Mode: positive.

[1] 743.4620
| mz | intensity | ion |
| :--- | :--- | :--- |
| 121.1006 | 65 | C9H13+ |
| 148.9973 | 999 | C2H7NaO4P+ |
| 161.1346 | 61 |  |
| 301.2081 | 68 |  |
| 313.2752 | 78 |  |
| 325.2139 | 48 |  |
| 465.2377 | 189 | C23H39NaO6P+ |
| 467.2534 | 128 | C23H41NaO6P+ |
| 489.2328 | 118 |  |
| 575.5049 | 377 |  |
| 576.5094 | 127 |  |
| 595.4729 | 229 | C39H63O4+ |
| 596.4753 | 122 | C37H65NaO4+• |
| 597.4828 | 48 | C37H66NaO4+ |
| 599.5109 | 143 |  |
| 601.5123 | 85 |  |
| 617.4540 | 648 |  |
| 618.4578 | 372 |  |
| 619.4597 | 58 |  |
| 621.4825 | 177 | C39H66NaO4+ |
| 622.4889 | 57 |  |
| 743.4643 | 686 | precursor |
Interpretation: C41H69NaO8P+; most likely C41H69O8P as [M+Na]+. No structure assigned. RT 745 s.
Chance of each structure for C41H69O8P [M+Na]+: CCC=CCC=CCC=CCCCCCCCC(=O)OCC(COP(=O)(O)OCC)OC(=O)CCCCCCCC=CCC=CCC=CCC, p=0.52; CCC=CCC=CCC=CCCCCCCCCCC(=O)OC(COC(=O)CCCCCC=CCC=CCC=CCC)COP(=O)(O)OCC, p=0.11; none of these, p=0.37

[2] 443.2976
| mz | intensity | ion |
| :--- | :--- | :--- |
| 86.0970 | 166 | C5H12N+ |
| 116.0712 | 71 | C5H10NO2+ |
| 128.1075 | 227 | C7H14NO+ |
| 129.1049 | 59 |  |
| 133.0986 | 26 |  |
| 156.1108 | 131 |  |
| 157.1115 | 30 |  |
| 158.0923 | 82 | C6H12N3O2+ |
| 175.1197 | 334 |  |
| 176.1186 | 28 | C10H14N3+ |
| 229.1527 | 25 |  |
| 230.1403 | 32 | C12H16N5+ |
| 269.1843 | 27 |  |
| 271.1762 | 254 | C12H23N4O3+ |
| 272.1818 | 33 |  |
| 288.2034 | 56 | C12H26N5O3+ |
| 443.2974 | 999 | precursor |
Interpretation: C20H39N6O5+; most likely C20H38N6O5 as [M+H]+. No structure assigned. RT 212 s.
Chance of each structure for C20H38N6O5 [M+H]+: Leupeptin acid, CC(=O)NC(CC(C)C)C(=O)NC(CC(C)C)C(=O)NC(CCCN=C(N)N)C(=O)O, p=0.19; CCC(C)C(NC(C)=O)C(=O)NC(CC(C)C)C(=O)NC(CCCN=C(N)N)C(=O)O (in silico), p=0.07; none of these, p=0.74

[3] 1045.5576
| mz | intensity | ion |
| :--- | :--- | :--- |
| 129.0545 | 54 | C6H9O3+ |
| 141.0181 | 70 | C6H5O4+ |
| 147.0651 | 56 | C6H11O4+ |
| 159.0288 | 34 |  |
| 163.0599 | 40 |  |
| 177.1641 | 30 |  |
| 189.1642 | 25 |  |
| 201.1639 | 34 |  |
| 203.1794 | 42 | C15H23+ |
| 205.1584 | 25 |  |
| 217.1956 | 59 | C16H25+ |
| 365.3215 | 44 |  |
| 405.3524 | 199 |  |
| 406.3557 | 67 |  |
| 423.3628 | 999 | C30H47O+ |
| 424.3659 | 339 |  |
| 425.3699 | 49 |  |
| 441.3737 | 64 |  |
| 511.3806 | 37 |  |
| 581.3844 | 55 | C36H53O6+ |
| 599.3936 | 116 | C36H55O7+ |
| 600.3978 | 46 |  |
Interpretation: C52H85O21+; most likely C52H84O21 as [M+H]+. No structure assigned. RT 343 s.
Chance of each structure for C52H84O21 [M+H]+: CC1OC(OC2C(OC3C(OC4CCC5(C)C(CCC6(C)C5CC=C5C7CC(C)(C)CC(OC8OCC(O)C(O)C8O)C7(C)CCC56C)C4(C)CO)OC(C(=O)O)C(O)C3O)OCC(O)C2O)C(O)C(O)C1O, p=0.18; none of these, p=0.82

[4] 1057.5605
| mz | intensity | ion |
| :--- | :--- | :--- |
| 133.0491 | 83 | C5H9O4+ |
| 141.0184 | 77 | C6H5O4+ |
| 147.0654 | 50 | C6H11O4+ |
| 159.0257 | 53 |  |
| 163.0626 | 61 |  |
| 177.1624 | 51 |  |
| 189.1641 | 51 | C14H21+ |
| 191.1797 | 50 | C14H23+ |
| 201.1655 | 54 |  |
| 203.1793 | 70 | C15H23+ |
| 217.1944 | 124 | C16H25+ |
| 243.2111 | 46 | C18H27+ |
| 305.0890 | 58 |  |
| 365.3208 | 62 | C27H41+ |
| 405.3518 | 222 | C30H45+ |
| 406.3506 | 77 |  |
| 407.3697 | 135 |  |
| 408.3716 | 64 |  |
| 423.3623 | 999 | C30H47O+ |
| 424.3659 | 314 |  |
| 425.3695 | 135 |  |
| 599.3923 | 111 | C36H55O7+ |
Interpretation: Ion formula C53H85O21+; adduct and structure open. RT 385 s.

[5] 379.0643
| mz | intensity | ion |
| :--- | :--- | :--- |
| 119.0489 | 300 | C8H7O+ |
| 120.0780 | 99 |  |
| 147.0436 | 999 | C9H7O2+ |
| 148.0470 | 82 |  |
| 169.0284 | 163 |  |
| 233.0259 | 596 | C6H10NaO8+ |
| 233.1454 | 58 |  |
| 234.0260 | 54 |  |
Interpretation: Coumaroyl + C6H9O8, O=C(C=Cc1ccc(O)cc1)OC(C(=O)O)C(O)C(O)C(O)C(=O)O or a close isomer (C15H16O10, [M+Na]+). RT 50 s.
Chance of each structure for C15H16O10 [M+Na]+: Coumaroyl + C6H9O8, O=C(C=Cc1ccc(O)cc1)OC(C(=O)O)C(O)C(O)C(O)C(=O)O, p=0.33; none of these, p=0.67

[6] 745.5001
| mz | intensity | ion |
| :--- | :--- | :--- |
| 95.0850 | 31 |  |
| 111.1166 | 30 |  |
| 121.1024 | 30 |  |
| 135.1168 | 23 |  |
| 148.9978 | 158 |  |
| 184.0734 | 40 |  |
| 263.2372 | 60 | C18H31O+ |
| 311.2586 | 55 | C19H35O3+ |
| 313.2728 | 38 |  |
| 335.2596 | 28 |  |
| 337.2763 | 58 |  |
| 571.4722 | 117 | C37H63O4+ |
| 572.4762 | 41 |  |
| 573.4880 | 999 | C37H65O4+ |
| 574.4911 | 435 |  |
| 575.4980 | 124 |  |
| 576.5080 | 27 |  |
| 599.5040 | 112 | C39H67O4+ |
| 600.5059 | 51 |  |
| 601.5153 | 37 |  |
| 621.4825 | 130 | C34H70O7P+ |
| 622.4854 | 44 |  |
Interpretation: C40H74O10P+; most likely C40H73O10P as [M+H]+. No structure assigned. Class: Glycerophospholipids. RT 528 s.

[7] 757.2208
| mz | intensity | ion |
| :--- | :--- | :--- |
| 129.0550 | 25 |  |
| 303.0490 | 107 | C15H11O7+ |
| 317.0653 | 999 | C16H13O7+ |
| 318.0684 | 200 |  |
| 319.0697 | 26 |  |
| 378.2007 | 25 |  |
| 479.1172 | 27 |  |
| 755.3822 | 22 |  |
Interpretation: Ion formula C33H41O20+; adduct and structure open. Class: Flavonoids. RT 227 s.

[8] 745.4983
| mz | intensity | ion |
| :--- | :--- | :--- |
| 95.0858 | 52 | C7H11+ |
| 121.1005 | 51 | C9H13+ |
| 133.0996 | 30 |  |
| 135.1172 | 48 | C10H15+ |
| 148.9973 | 172 |  |
| 149.1324 | 30 |  |
| 184.0733 | 227 | C9H12O4+• |
| 239.2381 | 64 |  |
| 261.2220 | 59 |  |
| 311.2584 | 42 | C19H35O3+ |
| 313.2742 | 79 | C19H37O3+ |
| 335.2577 | 78 | C21H35O3+ |
| 467.2544 | 28 |  |
| 571.4721 | 500 | C37H63O4+ |
| 572.4744 | 216 |  |
| 573.4871 | 999 | C37H65O4+ |
| 574.4909 | 440 |  |
| 575.4952 | 87 |  |
| 599.5024 | 185 | C39H67O4+ |
| 600.5074 | 92 |  |
| 621.4843 | 132 | C34H70O7P+ |
| 622.4842 | 50 |  |
Interpretation: C40H74O10P+; most likely C40H73O10P as [M+H]+. No structure assigned. RT 503 s.

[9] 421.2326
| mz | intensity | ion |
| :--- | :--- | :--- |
| 107.0841 | 37 |  |
| 146.9818 | 390 | C2H5NaO4P+ |
| 164.9936 | 46 |  |
| 191.0026 | 53 |  |
| 203.0437 | 62 | C6H13NaO4P+ |
| 221.0565 | 240 |  |
| 321.0945 | 41 |  |
| 321.1437 | 637 | C12H27NaO6P+ |
| 322.1454 | 75 |  |
| 419.1831 | 607 |  |
| 421.2320 | 999 | precursor |
Interpretation: C18H39NaO7P+; most likely C18H39O7P as [M+Na]+. No structure assigned. RT 439 s.
Chance of each structure for C18H39O7P [M+Na]+: Tri(butoxyethyl)phosphate, CCCCOCCOP(=O)(OCCOCCCC)OCCOCCCC, p=0.16; none of these, p=0.84

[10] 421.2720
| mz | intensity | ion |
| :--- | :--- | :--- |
| 98.9845 | 355 | H4O4P+ |
| 116.9915 | 23 |  |
| 155.0106 | 999 | C3H8O5P+ |
| 156.0144 | 26 |  |
| 173.0205 | 36 |  |
| 183.0412 | 420 | C5H12O5P+ |
| 184.0471 | 29 |  |
| 419.2763 | 21 |  |
Interpretation: Ion formula C21H42O6P+; adduct and structure open. This ion alone may not settle the call. RT 468 s.

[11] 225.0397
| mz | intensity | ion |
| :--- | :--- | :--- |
| 95.0503 | 62 |  |
| 105.0373 | 90 |  |
| 121.0288 | 90 | C7H5O2+ |
| 123.0446 | 104 | C7H7O2+ |
| 133.0276 | 72 | C8H5O2+ |
| 151.0394 | 438 | C8H7O3+ |
| 160.1066 | 30 |  |
| 161.0248 | 45 |  |
| 178.0237 | 37 |  |
| 179.0337 | 670 | C9H7O4+ |
| 180.0396 | 49 |  |
| 207.0287 | 999 | C10H7O5+ |
| 208.0322 | 93 |  |
| 209.0314 | 34 |  |
Interpretation: C10H9O6+; most likely C10H8O6 as [M+H]+. No structure assigned. RT 50 s.

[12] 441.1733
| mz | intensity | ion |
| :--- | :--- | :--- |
| 89.0604 | 20 |  |
| 153.1283 | 21 |  |
| 193.1207 | 54 |  |
| 221.1125 | 24 |  |
| 245.0634 | 98 | C8H14NaO7+ |
| 271.0398 | 25 |  |
| 287.0372 | 21 |  |
| 289.0533 | 364 | C9H14NaO9+ |
| 290.0563 | 30 |  |
| 333.0827 | 37 |  |
| 355.1722 | 184 | C16H28NaO7+ |
| 356.1757 | 32 |  |
| 371.1402 | 21 |  |
| 389.1490 | 27 |  |
| 397.1838 | 979 | C18H30NaO8+ |
| 398.1861 | 194 |  |
| 399.1914 | 37 |  |
| 441.1728 | 999 | precursor |
Interpretation: C19H30NaO10+; most likely C19H30O10 as [M+Na]+. No structure assigned. RT 257 s.

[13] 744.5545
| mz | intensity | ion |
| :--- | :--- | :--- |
| 123.1167 | 26 |  |
| 148.9975 | 203 |  |
| 183.0408 | 21 |  |
| 184.0735 | 999 | C5H15NO4P+ |
| 185.0766 | 60 |  |
| 263.2374 | 60 | C18H31O+ |
| 311.2583 | 34 |  |
| 337.2736 | 55 | C21H37O3+ |
| 467.2542 | 34 |  |
| 573.4883 | 590 | C37H65O4+ |
| 574.4924 | 223 |  |
| 575.5007 | 75 | C37H67O4+ |
| 576.5062 | 31 |  |
| 599.5047 | 251 |  |
| 600.5071 | 104 |  |
| 601.5165 | 72 | C39H69O4+ |
| 602.5211 | 24 |  |
| 603.5372 | 23 |  |
| 619.4598 | 21 |  |
| 621.4852 | 187 | C34H70O7P+ |
| 622.4913 | 59 |  |
| 744.5527 | 88 | precursor |
Interpretation: Ion formula C41H79NO8P+; adduct and structure open. RT 579 s.

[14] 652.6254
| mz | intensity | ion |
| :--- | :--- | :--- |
| 60.0464 | 43 |  |
| 119.0878 | 47 |  |
| 123.1178 | 47 |  |
| 250.2558 | 44 |  |
| 262.2517 | 223 | C18H32N+ |
| 263.2385 | 88 |  |
| 280.2625 | 360 | C18H34NO+ |
| 281.2643 | 93 |  |
| 298.2763 | 410 |  |
| 299.2762 | 83 |  |
| 316.2834 | 270 | C18H38NO3+ |
| 317.2892 | 42 |  |
| 337.1035 | 55 |  |
| 354.3727 | 114 | C23H48NO+ |
| 355.3771 | 43 |  |
| 525.4526 | 65 |  |
| 616.6003 | 193 | C41H78NO2+ |
| 617.6199 | 78 |  |
| 634.6137 | 999 | C41H80NO3+ |
| 635.6172 | 431 |  |
| 636.6252 | 52 |  |
| 652.6194 | 219 | precursor |
Interpretation: C41H82NO4+; most likely C41H81NO4 as [M+H]+. No structure assigned. RT 629 s.

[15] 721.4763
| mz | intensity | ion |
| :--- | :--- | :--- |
| 109.1001 | 43 | C8H13+ |
| 123.1165 | 39 |  |
| 148.9971 | 999 | C2H7NaO4P+ |
| 167.0089 | 67 |  |
| 183.0424 | 76 | C5H12O5P+ |
| 263.2379 | 89 |  |
| 337.2740 | 95 | C21H37O3+ |
| 443.2537 | 41 |  |
| 467.2531 | 46 | C23H41NaO6P+ |
| 573.4879 | 130 | C37H65O4+ |
| 574.4957 | 61 |  |
| 575.5029 | 217 | C37H67O4+ |
| 576.5078 | 116 |  |
| 577.5179 | 55 | C37H69O4+ |
| 595.4696 | 360 |  |
| 596.4713 | 146 |  |
| 597.4854 | 378 | C37H66NaO4+ |
| 598.4899 | 170 |  |
| 599.5030 | 726 |  |
| 600.5084 | 165 |  |
| 620.4734 | 36 |  |
| 721.4797 | 346 | precursor |
Interpretation: CCC=CCC=CCC=CCCCCCCCC(=O)OC(COC(=O)CCCCCCCCCCCCCCC)COP(=O)(O)OCC or a close isomer (C39H71O8P, [M+Na]+). RT 690 s.
Chance of each structure for C39H71O8P [M+Na]+: CCC=CCC=CCC=CCCCCCCCC(=O)OC(COC(=O)CCCCCCCCCCCCCCC)COP(=O)(O)OCC, p=0.37; CCCC=CCC=CCCCCCCCC(=O)OC(COC(=O)CCCCCCCC=CCCCCCCCC)COP(=O)(O)OCC, p=0.04; CCC=CCC=CCC=CCCCCCCCCCC(=O)OC(COC(=O)CCCCCCCCCCCCC)COP(=O)(O)OCC, p=0.03; none of these, p=0.56

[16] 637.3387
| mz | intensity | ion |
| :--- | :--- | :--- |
| 86.0965 | 44 | C5H12N+ |
| 104.0525 | 216 | C4H10NS+ |
| 120.0807 | 138 | C8H10N+ |
| 136.0773 | 35 |  |
| 147.0437 | 74 |  |
| 149.0736 | 280 | C5H13N2OS+ |
| 214.1575 | 55 |  |
| 232.1126 | 64 |  |
| 233.1652 | 116 | C14H21N2O+ |
| 242.1505 | 35 |  |
| 243.0806 | 100 |  |
| 260.1072 | 999 |  |
| 261.1085 | 156 |  |
| 261.1597 | 124 | C15H21N2O2+ |
| 262.1059 | 63 |  |
| 265.1536 | 148 | C14H21N2O3+ |
| 373.1924 | 207 |  |
| 374.1965 | 68 |  |
| 378.2393 | 55 |  |
| 520.2611 | 58 |  |
| 635.2866 | 56 |  |
| 637.3408 | 35 | precursor |
Interpretation: C30H49N6O7S+; most likely C30H48N6O7S as [M+H]+. No structure assigned. RT 260 s.
Chance of each structure for C30H48N6O7S [M+H]+: CSCCC(N)C(=O)NC(CCC(N)=O)C(=O)NC(CC(C)C)C(=O)NC(Cc1ccccc1)C(=O)NC(C(=O)O)C(C)C (in silico), p=0.09; CCC(C)C(NC(=O)C(CCC(N)=O)NC(=O)C(N)CCSC)C(=O)NC(Cc1ccccc1)C(=O)NC(C(=O)O)C(C)C (in silico), p=0.08; none of these, p=0.83

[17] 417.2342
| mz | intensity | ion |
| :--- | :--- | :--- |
| 72.0805 | 180 | C4H10N+ |
| 86.0951 | 59 |  |
| 102.0543 | 55 | C4H8NO2+ |
| 130.0510 | 68 |  |
| 143.1178 | 999 | C7H15N2O+ |
| 144.1193 | 80 |  |
| 145.0637 | 60 | C10H9O+ |
| 147.0441 | 81 | C9H7O2+ |
| 148.0608 | 371 | C5H10NO4+ |
| 171.1139 | 404 |  |
| 171.1505 | 103 |  |
| 172.1166 | 60 |  |
| 181.0586 | 47 |  |
| 201.0973 | 44 | C7H13N4O3+ |
| 247.1299 | 261 |  |
| 270.1814 | 59 | C13H24N3O3+ |
Interpretation: C18H33N4O7+; most likely C18H32N4O7 as [M+H]+. No structure assigned. Class: Polypeptides. RT 48 s.

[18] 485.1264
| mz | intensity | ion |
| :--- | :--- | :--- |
| 147.0435 | 407 | C9H7O2+ |
| 148.0475 | 45 |  |
| 185.0411 | 67 | C6H10NaO5+ |
| 191.0350 | 104 |  |
| 219.0196 | 52 |  |
| 257.0327 | 48 |  |
| 261.0275 | 54 |  |
| 317.0866 | 457 | C13H17O9+ |
| 318.0833 | 87 |  |
| 353.0856 | 93 | C16H17O9+ |
| 485.1284 | 999 | precursor |
Interpretation: C19H26NaO13+; most likely C19H26O13 as [M+Na]+. No structure assigned. RT 53 s.

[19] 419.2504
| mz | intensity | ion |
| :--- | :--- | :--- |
| 86.0965 | 178 | C5H12N+ |
| 128.1072 | 77 | C7H14NO+ |
| 132.1021 | 171 | C6H14NO2+ |
| 153.1272 | 31 |  |
| 173.1284 | 999 | C8H17N2O2+ |
| 174.1306 | 127 |  |
| 201.1233 | 150 | C9H17N2O3+ |
| 219.1342 | 247 | C9H19N2O4+ |
| 220.1384 | 25 |  |
| 288.1567 | 22 |  |
Interpretation: C18H35N4O7+; most likely C18H34N4O7 as [M+H]+. No structure assigned. Class: Polypeptides. RT 215 s.
Chance of each structure for C18H34N4O7 [M+H]+: CC(C)CC(NC(=O)C(CO)NC(=O)C(CC(C)C)NC(=O)C(N)CO)C(=O)O (in silico), p=0.04; CCC(C)C(NC(=O)C(N)CO)C(=O)NC(CO)C(=O)NC(CC(C)C)C(=O)O (in silico), p=0.03; CCC(C)C(NC(=O)C(CO)NC(=O)C(NC(=O)C(N)CO)C(C)CC)C(=O)O (in silico), p=0.03; none of these, p=0.90

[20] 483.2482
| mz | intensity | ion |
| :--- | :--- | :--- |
| 79.0545 | 39 |  |
| 81.0702 | 53 | C6H9+ |
| 93.0697 | 69 | C7H9+ |
| 95.0850 | 102 | C7H11+ |
| 107.0845 | 57 | C8H11+ |
| 121.0999 | 65 |  |
| 135.1161 | 69 | C10H15+ |
| 148.9969 | 999 | C2H7NaO4P+ |
| 167.0109 | 72 |  |
| 200.9813 | 63 |  |
| 218.9927 | 53 |  |
| 223.0341 | 48 | C5H13NaO6P+ |
| 257.0086 | 50 |  |
| 313.2727 | 156 | C19H37O3+ |
| 317.1794 | 65 |  |
| 335.1903 | 72 |  |
| 335.2581 | 653 | C21H35O3+ |
| 336.2633 | 190 |  |
| 337.2673 | 36 |  |
| 357.2411 | 60 |  |
| 375.2523 | 43 | C23H35O4+ |
| 483.2492 | 325 | precursor |
Interpretation: C23H41NaO7P+; most likely C23H41O7P as [M+Na]+. No structure assigned. RT 422 s.
Chance of each structure for C23H41O7P [M+Na]+: CCC=CCC=CCC=CCCCCCCCC(=O)OCC(O)COP(=O)(O)OCC, p=0.43; CCC=CCC=CCC=CCCCCCCCC(=O)OC(CO)COP(=O)(O)OCC (in silico), p=0.03; none of these, p=0.54

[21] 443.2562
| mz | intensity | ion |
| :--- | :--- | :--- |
| 95.0855 | 27 |  |
| 98.9842 | 285 | H4O4P+ |
| 116.9937 | 31 |  |
| 121.1024 | 44 |  |
| 131.0860 | 26 |  |
| 135.1126 | 24 |  |
| 155.0116 | 999 |  |
| 156.0163 | 73 |  |
| 173.0167 | 26 |  |
| 173.1358 | 32 |  |
| 183.0422 | 513 | C5H12O5P+ |
| 184.0438 | 33 |  |
| 243.2141 | 36 |  |
| 261.2179 | 55 |  |
Interpretation: Ion formula C23H40O6P+; adduct and structure open. This ion alone may not settle the call. RT 422 s.

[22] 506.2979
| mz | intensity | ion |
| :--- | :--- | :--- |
| 83.0619 | 48 |  |
| 84.0450 | 59 | C4H6NO+ |
| 86.0952 | 56 |  |
| 101.0702 | 44 | C4H9N2O+ |
| 110.0678 | 49 |  |
| 120.0803 | 773 | C8H10N+ |
| 121.0838 | 107 |  |
| 129.0648 | 296 | C5H9N2O2+ |
| 152.1085 | 100 |  |
| 169.1333 | 178 | C9H17N2O+ |
| 196.1430 | 525 |  |
| 197.1282 | 480 | C10H17N2O2+ |
| 198.1307 | 88 |  |
| 214.1548 | 999 | C10H20N3O2+ |
| 215.1567 | 136 |  |
| 219.1499 | 64 |  |
| 224.1401 | 154 | C13H20O3+• |
| 242.1499 | 228 | C11H20N3O3+ |
| 265.1543 | 285 | C14H21N2O3+ |
| 371.2091 | 52 |  |
| 389.2160 | 124 |  |
| 488.2886 | 124 |  |
Interpretation: C25H40N5O6+; most likely C25H39N5O6 as [M+H]+. No structure assigned. RT 234 s.

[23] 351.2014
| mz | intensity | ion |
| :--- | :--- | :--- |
| 81.0693 | 36 |  |
| 85.0279 | 37 |  |
| 86.0985 | 25 |  |
| 93.0705 | 80 | C7H9+ |
| 107.0854 | 70 | C8H11+ |
| 109.0989 | 26 |  |
| 125.1315 | 28 |  |
| 135.0821 | 27 |  |
| 135.1169 | 271 | C10H15+ |
| 136.0755 | 49 |  |
| 136.1188 | 28 |  |
| 143.1168 | 23 |  |
| 149.0969 | 28 |  |
| 153.1275 | 999 | C10H17O+ |
| 154.1306 | 106 |  |
| 191.1425 | 29 |  |
Interpretation: Ion formula C16H31O8+; adduct and structure open. RT 175 s.

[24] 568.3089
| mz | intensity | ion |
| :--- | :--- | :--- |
| 86.0953 | 169 | C5H12N+ |
| 110.0695 | 185 |  |
| 129.1021 | 49 | C6H13N2O+ |
| 136.0742 | 46 |  |
| 137.0602 | 62 | C8H9O2+ |
| 143.1173 | 90 | C7H15N2O+ |
| 156.0768 | 999 | C6H10N3O2+ |
| 157.0790 | 115 |  |
| 169.0617 | 54 |  |
| 201.0529 | 45 |  |
| 207.0916 | 44 | C14H11N2+ |
| 251.1478 | 36 |  |
| 254.1493 | 52 | C12H20N3O3+ |
| 269.1610 | 313 | C12H21N4O3+ |
| 270.1626 | 46 |  |
| 272.1586 | 266 | C10H20N6O3+• |
| 300.1555 | 301 |  |
| 301.1610 | 58 |  |
| 325.1047 | 74 |  |
| 338.1435 | 56 |  |
| 451.2310 | 56 |  |
| 568.3109 | 487 | precursor |
Interpretation: C25H42N7O8+; most likely C25H41N7O8 as [M+H]+. No structure assigned. RT 203 s.

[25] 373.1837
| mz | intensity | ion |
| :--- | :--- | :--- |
| 147.0418 | 80 |  |
| 193.1196 | 132 | C10H18NaO2+ |
| 195.1363 | 206 |  |
| 201.0368 | 574 | C6H10NaO6+ |
| 203.0525 | 339 | C6H12NaO6+ |
| 204.0555 | 38 |  |
| 219.0519 | 48 |  |
| 269.1032 | 52 |  |
| 371.1752 | 33 |  |
| 373.1827 | 999 | precursor |
Interpretation: C16H30NaO8+; most likely C16H30O8 as [M+Na]+. No structure assigned. Class: Fatty Acyls. RT 138 s.

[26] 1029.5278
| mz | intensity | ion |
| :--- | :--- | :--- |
| 85.0286 | 36 |  |
| 129.0539 | 81 | C6H9O3+ |
| 141.0180 | 90 | C6H5O4+ |
| 147.0653 | 80 | C6H11O4+ |
| 159.0280 | 42 | C6H7O5+ |
| 163.0596 | 48 | C6H11O5+ |
| 177.1634 | 54 | C13H21+ |
| 189.1630 | 40 | C14H21+ |
| 203.1787 | 64 | C15H23+ |
| 205.1583 | 37 |  |
| 217.1959 | 83 |  |
| 365.3194 | 59 | C27H41+ |
| 405.3523 | 215 | C30H45+ |
| 406.3548 | 83 |  |
| 423.3621 | 999 | C30H47O+ |
| 424.3656 | 314 |  |
| 425.3717 | 52 |  |
| 509.3627 | 58 | C33H49O4+ |
| 527.3727 | 63 |  |
| 528.3758 | 29 |  |
| 581.3824 | 58 | C36H53O6+ |
| 599.3938 | 73 | C36H55O7+ |
Interpretation: Pisumsaponin I, CC1OC(OC2C(OC3C(OC4CCC5(C)C(CCC6(C)C5CC=C5C7CC(C)(C)CC(OC(=O)CC(=O)O)C7(C)CCC56C)C4(C)CO)OC(C(=O)O)C(O)C3O)OC(CO)C(O)C2O)C(O)C(O)C1O or a close isomer (C51H80O21, [M+H]+). Class: Prenol lipids. RT 334 s.
Chance of each structure for C51H80O21 [M+H]+: 3-(4'O-Malonyl)Rha(1-2)Gal(1-2)GluA-Soyasaponenol B( NMR), CC1OC(OC2C(OC3C(OC4CCC5(C)C(CCC6(C)C5CC=C5C7CC(C)(C)CC(O)C7(C)CCC56C)C4(C)CO)OC(C(=O)O)C(O)C3O)OC(CO)C(O)C2O)C(O)C(O)C1OC(=O)CC(=O)O, p=0.30; Pisumsaponin I, CC1OC(OC2C(OC3C(OC4CCC5(C)C(CCC6(C)C5CC=C5C7CC(C)(C)CC(OC(=O)CC(=O)O)C7(C)CCC56C)C4(C)CO)OC(C(=O)O)C(O)C3O)OC(CO)C(O)C2O)C(O)C(O)C1O, p=0.15; none of these, p=0.55

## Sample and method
Source given for the study: food metagenome
Instrument: maXis
Study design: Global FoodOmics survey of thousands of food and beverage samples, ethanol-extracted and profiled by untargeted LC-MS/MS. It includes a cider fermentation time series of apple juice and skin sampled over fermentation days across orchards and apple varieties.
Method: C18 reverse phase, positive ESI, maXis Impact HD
Extract: ethanol-water
Material: food
Dataset: GFOP - Food - Plate1-26;28
